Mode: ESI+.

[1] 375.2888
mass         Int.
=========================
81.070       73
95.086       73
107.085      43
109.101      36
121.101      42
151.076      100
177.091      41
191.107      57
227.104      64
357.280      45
Composition C24H39O3+; not identified further. It comes off at 5.7 min.
Assigned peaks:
  81.070 = C6H9+
  95.086 = C7H11+
  107.085 = C8H11+
  109.101 = C8H13+
  121.101 = C9H13+
  151.076 = C9H11O2+
  177.091 = C11H13O2+
  191.107 = C12H15O2+
  357.280 = C24H37O2+ (loss of H2O)

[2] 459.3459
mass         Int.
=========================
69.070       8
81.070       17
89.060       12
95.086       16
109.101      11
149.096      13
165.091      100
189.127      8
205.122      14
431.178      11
Composition C29H47O4+; not identified further. Likely class: Prenol lipids. It comes off at 5.6 min.
Assigned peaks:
  69.070 = C5H9+
  81.070 = C6H9+
  95.086 = C7H11+
  109.101 = C8H13+
  149.096 = C10H13O+
  165.091 = C10H13O2+
  189.127 = C13H17O+
  205.122 = C13H17O2+

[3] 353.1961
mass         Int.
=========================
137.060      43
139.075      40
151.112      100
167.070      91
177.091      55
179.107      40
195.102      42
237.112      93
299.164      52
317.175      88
The ion is best explained as C19H29O6+. It comes off at 4.6 min.
Assigned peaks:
  137.060 = C8H9O2+
  139.075 = C8H11O2+
  151.112 = C10H15O+
  167.070 = C9H11O3+
  177.091 = C11H13O2+
  179.107 = C11H15O2+
  195.102 = C11H15O3+
  237.112 = C13H17O4+
  299.164 = C19H23O3+ (loss of 3 H2O)
  317.175 = C19H25O4+ (loss of 2 H2O)

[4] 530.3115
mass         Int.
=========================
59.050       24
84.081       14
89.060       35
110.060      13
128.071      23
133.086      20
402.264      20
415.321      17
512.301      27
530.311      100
Ion formula probably C30H44NO7+. Another ion of the same compound would help confirm this. It comes off at 4.6 min.
Assigned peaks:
  59.050 = C3H7O+
  84.081 = C5H10N+
  110.060 = C6H8NO+
  128.071 = C6H10NO2+
  402.264 = C24H36NO4+
  415.321 = C27H43O3+
  512.301 = C30H42NO6+ (loss of H2O)
  530.311 = C30H44NO7+ precursor

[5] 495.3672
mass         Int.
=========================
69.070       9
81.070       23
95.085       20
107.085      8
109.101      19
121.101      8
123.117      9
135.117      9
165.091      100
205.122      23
Ion C29H51O6+, likely [M+H]+ of C29H50O6; structure open. Likely class: Prenol lipids. It comes off at 5.2 min.
Assigned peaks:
  69.070 = C5H9+
  81.070 = C6H9+
  95.085 = C7H11+
  107.085 = C8H11+
  109.101 = C8H13+
  121.101 = C9H13+
  123.117 = C9H15+
  135.117 = C10H15+
  165.091 = C10H13O2+
  205.122 = C13H17O2+

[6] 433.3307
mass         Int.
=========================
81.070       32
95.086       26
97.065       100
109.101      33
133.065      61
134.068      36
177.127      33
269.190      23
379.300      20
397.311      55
Composition C27H45O4+; not identified further. Likely class: Steroids and steroid derivatives. It comes off at 5.2 min.
Assigned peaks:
  81.070 = C6H9+
  95.086 = C7H11+
  97.065 = C6H9O+
  109.101 = C8H13+
  133.065 = C9H9O+
  177.127 = C12H17O+
  379.300 = C27H39O+ (loss of 3 H2O)
  397.311 = C27H41O2+ (loss of 2 H2O)

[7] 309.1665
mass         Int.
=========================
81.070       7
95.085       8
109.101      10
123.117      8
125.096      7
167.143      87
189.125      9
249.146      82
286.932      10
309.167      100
Ion C15H26NaO5+, likely [M+Na]+ of C15H26O5; structure open. Another ion of the same compound would help confirm this. It comes off at 5.0 min.
Assigned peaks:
  81.070 = C6H9+
  95.085 = C7H11+
  109.101 = C8H13+
  123.117 = C9H15+
  125.096 = C8H13O+
  167.143 = C11H19O+
  189.125 = C11H18NaO+
  249.146 = C13H22NaO3+ (loss of C2H4O2)
  309.167 = C15H26NaO5+ precursor

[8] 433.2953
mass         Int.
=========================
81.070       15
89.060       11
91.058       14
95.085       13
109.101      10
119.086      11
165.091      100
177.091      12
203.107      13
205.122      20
Composition C26H41O5+; not identified further. It comes off at 5.7 min.
Assigned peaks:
  81.070 = C6H9+
  95.085 = C7H11+
  109.101 = C8H13+
  119.086 = C9H11+
  165.091 = C10H13O2+
  177.091 = C11H13O2+
  203.107 = C13H15O2+
  205.122 = C13H17O2+

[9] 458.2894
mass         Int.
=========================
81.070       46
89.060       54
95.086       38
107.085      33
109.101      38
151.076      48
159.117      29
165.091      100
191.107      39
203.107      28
Composition C27H40NO5+; not identified further. It comes off at 4.8 min.
Assigned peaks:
  81.070 = C6H9+
  95.086 = C7H11+
  107.085 = C8H11+
  109.101 = C8H13+
  151.076 = C9H11O2+
  159.117 = C12H15+
  165.091 = C10H13O2+
  191.107 = C12H15O2+
  203.107 = C13H15O2+

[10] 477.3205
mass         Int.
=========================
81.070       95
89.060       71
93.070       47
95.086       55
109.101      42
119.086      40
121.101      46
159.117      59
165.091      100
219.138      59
Composition C28H45O6+; not identified further. It comes off at 4.8 min.
Assigned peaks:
  81.070 = C6H9+
  93.070 = C7H9+
  95.086 = C7H11+
  109.101 = C8H13+
  119.086 = C9H11+
  121.101 = C9H13+
  159.117 = C12H15+
  165.091 = C10H13O2+
  219.138 = C14H19O2+

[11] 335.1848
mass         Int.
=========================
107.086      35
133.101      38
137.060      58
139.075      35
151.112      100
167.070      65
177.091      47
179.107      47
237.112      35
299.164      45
Composition C19H27O5+; not identified further. It comes off at 4.5 min.
Assigned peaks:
  107.086 = C8H11+
  137.060 = C8H9O2+
  139.075 = C8H11O2+
  151.112 = C10H15O+
  167.070 = C9H11O3+
  177.091 = C11H13O2+
  179.107 = C11H15O2+
  237.112 = C13H17O4+ (loss of C6H10O)
  299.164 = C19H23O3+ (loss of 2 H2O)

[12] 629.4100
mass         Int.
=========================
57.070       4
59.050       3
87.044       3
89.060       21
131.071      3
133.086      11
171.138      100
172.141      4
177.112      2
Composition C30H61O13+; not identified further. It comes off at 5.3 min.
Assigned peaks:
  57.070 = C4H9+
  89.060 = C4H9O2+
  171.138 = C10H19O2+

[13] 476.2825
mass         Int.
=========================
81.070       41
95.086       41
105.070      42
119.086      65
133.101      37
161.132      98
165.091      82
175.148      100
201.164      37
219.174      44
Composition C21H43NNaO9+; not identified further. Another ion of the same compound would help confirm this. It comes off at 5.7 min.
Assigned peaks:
  81.070 = C6H9+
  95.086 = C7H11+
  105.070 = C8H9+
  119.086 = C9H11+
  161.132 = C12H17+
  165.091 = C10H13O2+
  175.148 = C13H19+
  201.164 = C15H21+
  219.174 = C15H23O+

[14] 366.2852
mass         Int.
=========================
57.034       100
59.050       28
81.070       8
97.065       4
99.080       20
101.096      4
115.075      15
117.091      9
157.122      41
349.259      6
Ion C18H40NO6+, likely [M+NH4]+ of C18H36O6; structure open. It comes off at 4.7 min.
Assigned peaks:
  57.034 = C3H5O+
  59.050 = C3H7O+
  81.070 = C6H9+
  99.080 = C6H11O+
  101.096 = C6H13O+
  115.075 = C6H11O2+
  117.091 = C6H13O2+
  157.122 = C9H17O2+
  349.259 = C18H37O6+ (loss of NH3)
Possible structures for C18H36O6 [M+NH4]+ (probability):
  1,5,9,13,17,21-hexaoxacyclotetracosane, C1COCCCOCCCOCCCOCCCOCCCOC1 0.08
  CC1COC(C)COC(C)COC(C)COC(C)COC(C)CO1 0.06
  C=CCOCC(C)OCC(C)OCC(C)OCC(C)OCC(C)O 0.04
  none of these 0.82

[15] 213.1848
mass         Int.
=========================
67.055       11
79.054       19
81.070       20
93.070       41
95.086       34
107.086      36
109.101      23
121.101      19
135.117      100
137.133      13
Ion C13H25O2+, likely [M+H]+ of C13H24O2; structure open. It comes off at 5.1 min.
Assigned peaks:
  67.055 = C5H7+
  79.054 = C6H7+
  81.070 = C6H9+
  93.070 = C7H9+
  95.086 = C7H11+
  107.086 = C8H11+
  109.101 = C8H13+
  135.117 = C10H15+ (loss of C3H10O2)
  137.133 = C10H17+ (loss of C3H8O2)

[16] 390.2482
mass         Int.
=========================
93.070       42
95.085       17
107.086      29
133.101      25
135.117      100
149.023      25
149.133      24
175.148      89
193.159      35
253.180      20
Ion C19H36NO7+, likely [M+NH4]+ of C19H32O7; structure open. It comes off at 5.5 min.
Assigned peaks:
  93.070 = C7H9+
  95.085 = C7H11+
  107.086 = C8H11+
  135.117 = C10H15+
  149.023 = C8H5O3+
  149.133 = C11H17+
  175.148 = C13H19+
  193.159 = C13H21O+
  253.180 = C15H25O3+

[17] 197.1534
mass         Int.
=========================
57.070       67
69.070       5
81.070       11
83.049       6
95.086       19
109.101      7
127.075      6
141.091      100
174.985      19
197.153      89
Composition C12H21O2+; not identified further. It comes off at 5.6 min.
Assigned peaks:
  57.070 = C4H9+
  69.070 = C5H9+
  81.070 = C6H9+
  83.049 = C5H7O+
  95.086 = C7H11+
  109.101 = C8H13+ (loss of C4H8O2)
  127.075 = C7H11O2+ (loss of C5H10)
  141.091 = C8H13O2+ (loss of C4H8)
  197.153 = C12H21O2+ precursor

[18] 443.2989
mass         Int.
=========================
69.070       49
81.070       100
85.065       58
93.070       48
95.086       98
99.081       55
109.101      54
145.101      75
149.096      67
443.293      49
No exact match. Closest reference: a known compound, CC1CCC2(CO)C(C(=O)O)=CCCC2C1(C)CCC(CO)CCO ([M+H]+ 355.2479), shifted by +88.0524 (+C4H8O2). 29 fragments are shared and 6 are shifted. So [M+H]+ of C24H42O7. The scaffold is a hypothesis. It comes off at 4.8 min.
Assigned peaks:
  69.070 = C5H9+
  81.070 = C6H9+
  85.065 = C5H9O+
  93.070 = C7H9+
  95.086 = C7H11+
  109.101 = C8H13+
  145.101 = C11H13+

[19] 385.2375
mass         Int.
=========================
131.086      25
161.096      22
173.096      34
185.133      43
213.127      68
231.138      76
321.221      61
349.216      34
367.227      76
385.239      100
Level 3: related to the [M+H]+ ion of Canrenoic acid, CC12CCC(=O)C=C1C=CC1C2CCC2(C)C1CCC2(O)CCC(=O)O, with +C2H2 (+26.0157 Da). 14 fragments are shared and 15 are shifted. Ion C24H33O4+, neutral C24H32O4. The scaffold is a hypothesis. It comes off at 5.0 min.
Assigned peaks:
  131.086 = C10H11+
  161.096 = C11H13O+
  173.096 = C12H13O+
  185.133 = C14H17+
  213.127 = C15H17O+
  231.138 = C15H19O2+
  321.221 = C23H29O+ (loss of CH2O2 + H2O)
  349.216 = C24H29O2+ (loss of 2 H2O)
  367.227 = C24H31O3+ (loss of H2O)
  385.239 = C24H33O4+ precursor

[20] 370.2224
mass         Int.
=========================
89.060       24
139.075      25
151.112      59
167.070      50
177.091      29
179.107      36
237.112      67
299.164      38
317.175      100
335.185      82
Ion C19H32NO6+, likely [M+NH4]+ of C19H28O6; structure open. It comes off at 4.6 min.
Assigned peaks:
  89.060 = C4H9O2+
  139.075 = C8H11O2+
  151.112 = C10H15O+
  167.070 = C9H11O3+
  177.091 = C11H13O2+
  179.107 = C11H15O2+
  237.112 = C13H17O4+
  299.164 = C19H23O3+ (loss of H9NO3)
  317.175 = C19H25O4+ (loss of 2 H2O + NH3)
  335.185 = C19H27O5+ (loss of H2O + NH3)

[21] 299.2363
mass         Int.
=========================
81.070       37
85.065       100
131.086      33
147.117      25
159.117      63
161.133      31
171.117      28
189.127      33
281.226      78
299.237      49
pregnenolone, C21H32O2, [M+H-H2O]+, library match (level 2). SMILES CC(=O)C1CCC2C3CC=C4CC(O)CCC4(C)C3CCC12C. It comes off at 4.7 min.
Assigned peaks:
  81.070 = C6H9+
  85.065 = C5H9O+
  131.086 = C10H11+
  147.117 = C11H15+
  159.117 = C12H15+
  161.133 = C12H17+
  171.117 = C13H15+
  189.127 = C13H17O+
  281.226 = C21H29+ (loss of H2O)
  299.237 = C21H31O+ precursor

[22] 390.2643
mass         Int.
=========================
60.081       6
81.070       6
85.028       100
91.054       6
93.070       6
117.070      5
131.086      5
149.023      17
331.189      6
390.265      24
Composition C23H36NO4+; not identified further. It comes off at 5.8 min.
Assigned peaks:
  60.081 = C3H10N+
  81.070 = C6H9+
  85.028 = C4H5O2+
  91.054 = C7H7+
  93.070 = C7H9+
  117.070 = C9H9+
  131.086 = C10H11+
  149.023 = C8H5O3+
  331.189 = C20H27O4+ (loss of C3H9N)
  390.265 = C23H36NO4+ precursor

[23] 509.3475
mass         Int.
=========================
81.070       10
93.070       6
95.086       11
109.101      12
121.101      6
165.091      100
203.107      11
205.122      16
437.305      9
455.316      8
Ion C29H49O7+, likely [M+H]+ of C29H48O7; structure open. It comes off at 5.1 min.
Assigned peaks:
  81.070 = C6H9+
  93.070 = C7H9+
  95.086 = C7H11+
  109.101 = C8H13+
  121.101 = C9H13+
  165.091 = C10H13O2+
  203.107 = C13H15O2+
  205.122 = C13H17O2+
  437.305 = C29H41O3+ (loss of H8O4)
  455.316 = C29H43O4+ (loss of 3 H2O)

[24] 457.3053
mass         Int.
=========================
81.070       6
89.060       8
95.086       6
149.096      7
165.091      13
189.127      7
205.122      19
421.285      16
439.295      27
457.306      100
Composition C27H41N2O4+; not identified further. It comes off at 4.5 min.
Assigned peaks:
  81.070 = C6H9+
  95.086 = C7H11+
  149.096 = C10H13O+
  165.091 = C10H13O2+
  189.127 = C13H17O+
  205.122 = C13H17O2+
  421.285 = C27H37N2O2+ (loss of 2 H2O)
  439.295 = C27H39N2O3+ (loss of H2O)
  457.306 = C27H41N2O4+ precursor

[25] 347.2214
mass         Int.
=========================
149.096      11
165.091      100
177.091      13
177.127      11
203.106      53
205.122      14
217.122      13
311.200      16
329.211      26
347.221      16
Ion C21H31O4+, likely [M+H]+ of C21H30O4; structure open. It comes off at 5.5 min.
Assigned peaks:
  149.096 = C10H13O+
  165.091 = C10H13O2+
  177.091 = C11H13O2+
  177.127 = C12H17O+
  203.106 = C13H15O2+
  205.122 = C13H17O2+
  217.122 = C14H17O2+
  311.200 = C21H27O2+ (loss of 2 H2O)
  329.211 = C21H29O3+ (loss of H2O)
  347.221 = C21H31O4+ precursor
Possible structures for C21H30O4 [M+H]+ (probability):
  Cc1c(C)c2c(c(C)c1O)C=CC(C)(CCCC(C)CCC(=O)O)O2 (in silico) 0.13
  none of these 0.87

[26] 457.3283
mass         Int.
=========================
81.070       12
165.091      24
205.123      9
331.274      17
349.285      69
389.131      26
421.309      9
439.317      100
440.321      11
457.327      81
Composition C27H46NaO4+; not identified further. Another ion of the same compound would help confirm this. It comes off at 5.0 min.
Assigned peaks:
  81.070 = C6H9+
  165.091 = C10H13O2+
  205.123 = C13H17O2+
  439.317 = C27H44NaO3+ (loss of H2O)
  457.327 = C27H46NaO4+ precursor

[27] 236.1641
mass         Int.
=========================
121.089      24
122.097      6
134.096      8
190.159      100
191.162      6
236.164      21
Ion C14H22NO2+, likely [M+H]+ of C14H21NO2; structure open. It comes off at 5.4 min.
Assigned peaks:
  121.089 = C8H11N+•
  122.097 = C8H12N+
  134.096 = C9H12N+
  190.159 = C13H20N+ (loss of CH2O2)
  236.164 = C14H22NO2+ precursor
Possible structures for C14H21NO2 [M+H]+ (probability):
  2-(2,6-dimethylanilino)-4-methylpentanoic acid, Cc1cccc(C)c1NC(CC(C)C)C(=O)O 0.11
  2-(3,5-dimethylanilino)-4-methylpentanoic acid, Cc1cc(C)cc(NC(CC(C)C)C(=O)O)c1 0.06
  none of these 0.83

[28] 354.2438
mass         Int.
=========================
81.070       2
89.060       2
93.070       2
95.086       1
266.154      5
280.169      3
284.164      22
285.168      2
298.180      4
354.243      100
Level 4: C23H31NO2 | [M+H]+. It comes off at 4.7 min.
Assigned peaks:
  81.070 = C6H9+
  93.070 = C7H9+
  95.086 = C7H11+
  266.154 = C18H20NO+ (loss of C5H12O)
  280.169 = C19H22NO+ (loss of C4H10O)
  284.164 = C18H22NO2+ (loss of C5H10)
  298.180 = C19H24NO2+ (loss of C4H8)
  354.243 = C23H32NO2+ precursor

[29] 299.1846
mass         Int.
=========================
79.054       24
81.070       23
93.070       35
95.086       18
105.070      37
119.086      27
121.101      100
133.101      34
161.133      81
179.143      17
Ion formula probably C16H27O5+. It comes off at 4.9 min.
Assigned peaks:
  79.054 = C6H7+
  81.070 = C6H9+
  93.070 = C7H9+
  95.086 = C7H11+
  105.070 = C8H9+
  119.086 = C9H11+
  121.101 = C9H13+
  161.133 = C12H17+
  179.143 = C12H19O+

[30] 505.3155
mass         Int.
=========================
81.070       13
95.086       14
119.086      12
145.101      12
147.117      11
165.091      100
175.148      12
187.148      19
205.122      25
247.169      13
Formula C29H44O7 ([M+H]+), rings plus double bonds: 8. No structure assigned. It comes off at 5.8 min.
Assigned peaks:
  81.070 = C6H9+
  95.086 = C7H11+
  119.086 = C9H11+
  145.101 = C11H13+
  147.117 = C11H15+
  165.091 = C10H13O2+
  175.148 = C13H19+
  187.148 = C14H19+
  205.122 = C13H17O2+
  247.169 = C16H23O2+

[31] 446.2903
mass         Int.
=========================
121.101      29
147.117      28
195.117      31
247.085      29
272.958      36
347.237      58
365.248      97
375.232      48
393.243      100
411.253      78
Ion C26H40NO5+, likely [M+NH4]+ of C26H36O5; structure open. It comes off at 4.9 min.
Assigned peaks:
  121.101 = C9H13+
  147.117 = C11H15+
  195.117 = C15H15+
  347.237 = C25H31O+ (loss of CH9NO4)
  365.248 = C25H33O2+ (loss of CH7NO3)
  375.232 = C26H31O2+ (loss of H9NO3)
  393.243 = C26H33O3+ (loss of 2 H2O + NH3)
  411.253 = C26H35O4+ (loss of H2O + NH3)
Possible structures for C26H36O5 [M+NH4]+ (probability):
  CC(CCC(=O)O)C1CCC2C3CC=C4C(C)(C)C(=O)C(O)=CC4(C)C3CC(=O)C12C 0.16
  none of these 0.84

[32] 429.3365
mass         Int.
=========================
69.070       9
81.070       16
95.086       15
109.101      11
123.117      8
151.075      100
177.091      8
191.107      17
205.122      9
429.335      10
Composition C28H45O3+; not identified further. Likely class: Prenol lipids. It comes off at 5.7 min.
Assigned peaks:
  69.070 = C5H9+
  81.070 = C6H9+
  95.086 = C7H11+
  109.101 = C8H13+
  123.117 = C9H15+
  151.075 = C9H11O2+
  177.091 = C11H13O2+
  191.107 = C12H15O2+
  205.122 = C13H17O2+
  429.335 = C28H45O3+ precursor
Possible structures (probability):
  13'-Carboxy-gamma-tocopherol, Cc1c(O)cc2c(c1C)OC(C)(CCCC(C)CCCC(C)CCCC(C)C(=O)O)CC2 as [M+H-H2O]+ 0.14
  CC(C)=CCCC(C)=CCCC(C)=CCCC(C)(O)CCc1cc(O)c(C)c(C)c1O as [M+H]+ 0.05
  CC(C)=CCCC(C)=CCCC(C)=CCCC(C)(O)CCc1c(C)c(O)cc(C)c1O as [M+H]+ 0.04
  none of these 0.77

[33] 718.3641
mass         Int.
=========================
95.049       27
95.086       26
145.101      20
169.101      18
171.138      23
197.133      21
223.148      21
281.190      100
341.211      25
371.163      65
Ion C34H56NO15+, likely [M+NH4]+ of C34H52O15; structure open. It comes off at 5.7 min.
Assigned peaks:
  95.049 = C6H7O+
  95.086 = C7H11+
  145.101 = C11H13+
  169.101 = C13H13+
  171.138 = C10H19O2+
  197.133 = C15H17+
  223.148 = C17H19+
  281.190 = C20H25O+
  341.211 = C22H29O3+
  371.163 = C25H23O3+

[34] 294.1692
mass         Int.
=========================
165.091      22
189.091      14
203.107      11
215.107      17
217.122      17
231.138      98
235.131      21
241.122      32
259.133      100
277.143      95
Ion C16H24NO4+, likely [M+NH4]+ of C16H20O4; structure open. It comes off at 5.0 min.
Assigned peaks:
  165.091 = C10H13O2+
  189.091 = C12H13O2+
  203.107 = C13H15O2+ (loss of C3H9NO2)
  215.107 = C14H15O2+ (loss of C2H9NO2)
  217.122 = C14H17O2+ (loss of C2H7NO2)
  231.138 = C15H19O2+ (loss of CH5NO2)
  241.122 = C16H17O2+ (loss of 2 H2O + NH3)
  259.133 = C16H19O3+ (loss of H2O + NH3)
  277.143 = C16H21O4+ (loss of NH3)
Possible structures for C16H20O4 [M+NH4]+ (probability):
  CC1=C(C)C(=O)C(CCC2(C)CCC(=O)O2)=C(C)C1=O 0.24
  CC(=CCC1=C(C)C(=O)C(C)=C(C)C1=O)CCC(=O)O 0.16
  none of these 0.60

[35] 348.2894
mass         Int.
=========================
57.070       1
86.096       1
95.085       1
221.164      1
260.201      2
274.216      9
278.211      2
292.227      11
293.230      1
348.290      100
Composition C22H38NO2+; not identified further. It comes off at 5.4 min.
Assigned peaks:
  57.070 = C4H9+
  86.096 = C5H12N+
  95.085 = C7H11+
  260.201 = C17H26NO+ (loss of C5H12O)
  274.216 = C18H28NO+ (loss of C4H10O)
  278.211 = C17H28NO2+ (loss of C5H10)
  292.227 = C18H30NO2+ (loss of C4H8)
  348.290 = C22H38NO2+ precursor

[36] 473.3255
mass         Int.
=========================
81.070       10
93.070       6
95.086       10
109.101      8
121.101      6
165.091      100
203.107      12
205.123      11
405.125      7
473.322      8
Composition C29H45O5+; not identified further. It comes off at 5.1 min.
Assigned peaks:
  81.070 = C6H9+
  93.070 = C7H9+
  95.086 = C7H11+
  109.101 = C8H13+
  121.101 = C9H13+
  165.091 = C10H13O2+
  203.107 = C13H15O2+
  205.123 = C13H17O2+
  473.322 = C29H45O5+ precursor
Possible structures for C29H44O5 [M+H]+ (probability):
  COc1cc(C)c(OC)c(CC=C(C)CC(O)C=C(C)CCCC(C)C(=O)CC2OC2(C)C)c1 0.05
  COc1cc(C)c(OC)c(CC=C(C)CC(=O)C=C(C)CCCC(C)C(=O)CCC(C)(C)O)c1 0.04
  COc1cc(C)c(OC)c(CC=C(C)CC(O)C=C(C)CCC=C(C)C2CC(O)C(C)(C)O2)c1 0.04
  COc1cc(C)c(OC)c(CC=C(C)CC(=O)CC2(C)CCCC2(C)C(=O)CCC(C)(C)O)c1 0.03
  COc1cc(C)c(OC)c(CC=C(C)CC(=O)C=C(C)CCC=C(C)CCC(O)C(C)(C)O)c1 0.03
  none of these 0.81

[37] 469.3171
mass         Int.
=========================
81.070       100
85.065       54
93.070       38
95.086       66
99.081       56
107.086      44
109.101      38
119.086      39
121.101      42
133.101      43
Formula C26H44O7 ([M+H]+), rings plus double bonds: 5. No structure assigned. It comes off at 4.5 min.
Assigned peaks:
  81.070 = C6H9+
  85.065 = C5H9O+
  93.070 = C7H9+
  95.086 = C7H11+
  99.081 = C6H11O+
  107.086 = C8H11+
  109.101 = C8H13+
  119.086 = C9H11+
  121.101 = C9H13+

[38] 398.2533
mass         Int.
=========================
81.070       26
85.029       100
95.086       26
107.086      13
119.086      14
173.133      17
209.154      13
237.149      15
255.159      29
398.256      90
Lipid: CAR 14:3;O2 (C21H35NO6, [M+H]+). It comes off at 4.5 min.
Assigned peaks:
  81.070 = C6H9+
  85.029 = C4H5O2+
  95.086 = C7H11+
  107.086 = C8H11+
  119.086 = C9H11+
  173.133 = C13H17+
  209.154 = C13H21O2+
  237.149 = C14H21O3+
  255.159 = C14H23O4+
  398.256 = C21H36NO6+ precursor

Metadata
Organism or sample type: Homo sapiens
Instrument: Q Exactive
Study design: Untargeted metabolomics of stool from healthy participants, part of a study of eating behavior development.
Extract: ethanol-water (9:1)
Clinical group: healthy
Method: C18 RP-UHPLC, Q Exactive, positive mode
Material: stool
Title: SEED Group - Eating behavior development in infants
Keywords: Metabolomics
Accession: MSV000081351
